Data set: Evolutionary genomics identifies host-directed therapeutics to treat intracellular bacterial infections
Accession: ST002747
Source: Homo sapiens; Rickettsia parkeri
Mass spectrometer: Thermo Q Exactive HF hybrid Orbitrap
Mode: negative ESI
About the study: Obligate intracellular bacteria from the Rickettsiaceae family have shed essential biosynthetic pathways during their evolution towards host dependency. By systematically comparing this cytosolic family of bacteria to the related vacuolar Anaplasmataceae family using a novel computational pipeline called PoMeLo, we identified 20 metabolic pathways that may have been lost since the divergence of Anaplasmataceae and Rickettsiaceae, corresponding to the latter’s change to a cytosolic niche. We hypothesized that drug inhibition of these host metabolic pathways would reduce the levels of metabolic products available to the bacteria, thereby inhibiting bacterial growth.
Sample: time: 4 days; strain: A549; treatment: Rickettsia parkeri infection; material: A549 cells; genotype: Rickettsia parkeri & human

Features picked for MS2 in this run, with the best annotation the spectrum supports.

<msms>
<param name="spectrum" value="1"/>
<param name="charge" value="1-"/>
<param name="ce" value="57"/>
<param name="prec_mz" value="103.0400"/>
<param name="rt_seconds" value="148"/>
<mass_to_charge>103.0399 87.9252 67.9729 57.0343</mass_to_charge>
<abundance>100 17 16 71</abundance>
<ion>"C4H7O3- precursor" "" "" "C3H5O-"</ion>
</msms>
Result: The ion is C4H7O3-. Estimated probability 1.00.

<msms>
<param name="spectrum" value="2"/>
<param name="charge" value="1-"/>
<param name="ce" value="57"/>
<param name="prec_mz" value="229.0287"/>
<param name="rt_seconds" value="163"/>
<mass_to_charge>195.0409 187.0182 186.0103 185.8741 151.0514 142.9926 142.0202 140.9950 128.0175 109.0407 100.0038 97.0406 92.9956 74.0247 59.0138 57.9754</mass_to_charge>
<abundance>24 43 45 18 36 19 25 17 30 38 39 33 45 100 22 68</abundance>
<ion>"C8H7N2O4-" "C6H7N2O3S-" "C6H6N2O3S-•" "" "C7H7N2O2-" "C4H3N2O2S-" "C5H6N2OS-•" "C4HN2O4-" "C5H6NOS-" "C5H5N2O-" "C3H2NO3-" "C4H5N2O-" "" "C2H4NO2-" "C2H3O2-" "CNS-"</ion>
</msms>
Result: C8H9N2O4S-; most likely C8H10N2O4S as [M-H]-. No structure assigned. Class: Carboxylic acids and derivatives. Estimated probability 0.97.

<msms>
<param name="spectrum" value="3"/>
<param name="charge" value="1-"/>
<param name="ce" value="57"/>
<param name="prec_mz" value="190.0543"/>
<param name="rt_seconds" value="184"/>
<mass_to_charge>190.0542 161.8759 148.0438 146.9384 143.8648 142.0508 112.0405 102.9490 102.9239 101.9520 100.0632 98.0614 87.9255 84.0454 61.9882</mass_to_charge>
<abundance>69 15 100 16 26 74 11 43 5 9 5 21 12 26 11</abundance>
<ion>"C7H12NO3S- precursor" "" "C5H10NO2S-" "" "" "C6H8NO3-" "C5H6NO2-" "" "" "" "" "C5H8NO-" "" "C4H6NO-" ""</ion>
</msms>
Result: The ion is C7H12NO3S-. Class: Carboxylic acids and derivatives. Estimated probability 1.00.

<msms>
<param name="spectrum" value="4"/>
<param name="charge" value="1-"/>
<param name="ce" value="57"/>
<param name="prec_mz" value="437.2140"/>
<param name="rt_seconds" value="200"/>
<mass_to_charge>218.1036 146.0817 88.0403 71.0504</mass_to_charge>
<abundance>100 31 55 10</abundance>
<ion>"C9H16NO5-" "C6H12NO3-" "C3H6NO2-" "C4H7O-"</ion>
</msms>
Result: The ion is C18H33N2O10-. Class: Organooxygen compounds. Estimated probability 1.00.

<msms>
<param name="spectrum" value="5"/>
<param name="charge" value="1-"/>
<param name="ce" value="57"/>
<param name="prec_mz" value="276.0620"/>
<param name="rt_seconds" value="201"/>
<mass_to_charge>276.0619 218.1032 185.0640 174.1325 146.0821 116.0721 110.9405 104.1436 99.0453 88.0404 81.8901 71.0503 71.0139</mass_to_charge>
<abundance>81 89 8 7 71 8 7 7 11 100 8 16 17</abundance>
<ion>"C9H16ClNNaO5- precursor" "C9H16NO5-" "" "" "C6H12NO3-" "C5H10NO2-" "" "" "C5H7O2-" "C3H6NO2-" "" "C4H7O-" "C3H3O2-"</ion>
</msms>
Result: The ion is C9H16ClNNaO5-. This ion alone may not settle the call. Estimated probability 0.98.

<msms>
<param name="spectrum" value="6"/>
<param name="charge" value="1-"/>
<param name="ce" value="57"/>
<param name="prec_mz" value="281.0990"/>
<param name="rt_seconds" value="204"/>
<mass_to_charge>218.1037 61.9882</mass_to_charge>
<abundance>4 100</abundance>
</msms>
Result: The ion is C9H17N2O8-. Estimated probability 0.96.

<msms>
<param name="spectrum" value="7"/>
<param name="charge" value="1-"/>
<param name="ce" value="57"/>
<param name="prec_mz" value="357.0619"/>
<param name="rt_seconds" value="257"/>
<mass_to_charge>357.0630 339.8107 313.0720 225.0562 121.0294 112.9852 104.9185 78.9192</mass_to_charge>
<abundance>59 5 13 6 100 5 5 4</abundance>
<ion>"C18H13O8- precursor" "" "C17H13O6-" "C14H9O3-" "C7H5O2-" "" "" ""</ion>
</msms>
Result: C18H13O8-; most likely C18H14O8 as [M-H]-. No structure assigned. Estimated probability 0.96.
Structure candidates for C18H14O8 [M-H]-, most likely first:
- 4-[2-(4-carboxybenzoyl)oxyethoxycarbonyl]benzoic acid, O=C(O)c1ccc(C(=O)OCCOC(=O)c2ccc(C(=O)O)cc2)cc1 0.30
- 3-[2-(3-carboxybenzoyl)oxyethoxycarbonyl]benzoic acid, O=C(O)c1cccc(C(=O)OCCOC(=O)c2cccc(C(=O)O)c2)c1 0.05
- not listed 0.65

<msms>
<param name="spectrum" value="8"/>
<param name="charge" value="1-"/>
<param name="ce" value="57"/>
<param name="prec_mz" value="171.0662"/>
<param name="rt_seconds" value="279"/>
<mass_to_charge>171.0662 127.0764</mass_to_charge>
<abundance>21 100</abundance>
<ion>"C8H11O4- precursor" "C7H11O2-"</ion>
</msms>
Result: C8H11O4-; most likely C8H12O4 as [M-H]-. No structure assigned. Estimated probability 0.99.

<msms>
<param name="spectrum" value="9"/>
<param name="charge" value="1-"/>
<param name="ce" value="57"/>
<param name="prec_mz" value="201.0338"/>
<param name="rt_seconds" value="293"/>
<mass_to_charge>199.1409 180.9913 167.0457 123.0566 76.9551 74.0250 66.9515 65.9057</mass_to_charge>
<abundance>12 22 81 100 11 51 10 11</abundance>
<ion>"" "" "C7H7N2O3-" "C6H7N2O-" "" "C2H4NO2-" "" ""</ion>
</msms>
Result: The ion is C7H9N2O3S-. Class: Carboxylic acids and derivatives. Estimated probability 0.94.

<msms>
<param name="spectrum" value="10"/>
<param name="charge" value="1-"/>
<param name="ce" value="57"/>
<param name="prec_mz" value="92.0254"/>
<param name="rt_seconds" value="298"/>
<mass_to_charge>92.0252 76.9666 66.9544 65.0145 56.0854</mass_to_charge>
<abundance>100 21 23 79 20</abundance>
<ion>"C4H2N3- precursor" "" "" "C3HN2-" ""</ion>
</msms>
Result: C4H2N3-; most likely C4H3N3 as [M-H]-. No structure assigned. Estimated probability 0.91.
Structure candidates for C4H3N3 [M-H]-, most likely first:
- 2-(aminomethylidene)propanedinitrile, N#CC(C#N)=CN 0.06
- 1H-pyrazole-3-carbonitrile, N#Cc1cc[nH]n1 0.04
- not listed 0.90

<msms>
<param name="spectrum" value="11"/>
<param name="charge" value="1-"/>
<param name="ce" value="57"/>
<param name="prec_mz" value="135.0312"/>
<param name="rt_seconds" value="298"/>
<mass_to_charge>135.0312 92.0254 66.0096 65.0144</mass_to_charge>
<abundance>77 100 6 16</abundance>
<ion>"C5H3N4O- precursor" "C4H2N3-" "" "C3HN2-"</ion>
</msms>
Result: The ion is C5H3N4O-. Class: Imidazopyrimidines. Estimated probability 1.00.

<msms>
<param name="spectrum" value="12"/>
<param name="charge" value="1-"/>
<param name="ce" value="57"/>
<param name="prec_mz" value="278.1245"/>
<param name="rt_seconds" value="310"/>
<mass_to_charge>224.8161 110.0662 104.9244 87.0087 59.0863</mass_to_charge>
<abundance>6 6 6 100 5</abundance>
<ion>"" "" "" "C3H3O3-" "C4H11-"</ion>
</msms>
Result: The ion is C11H20NO7-. Estimated probability 0.95.
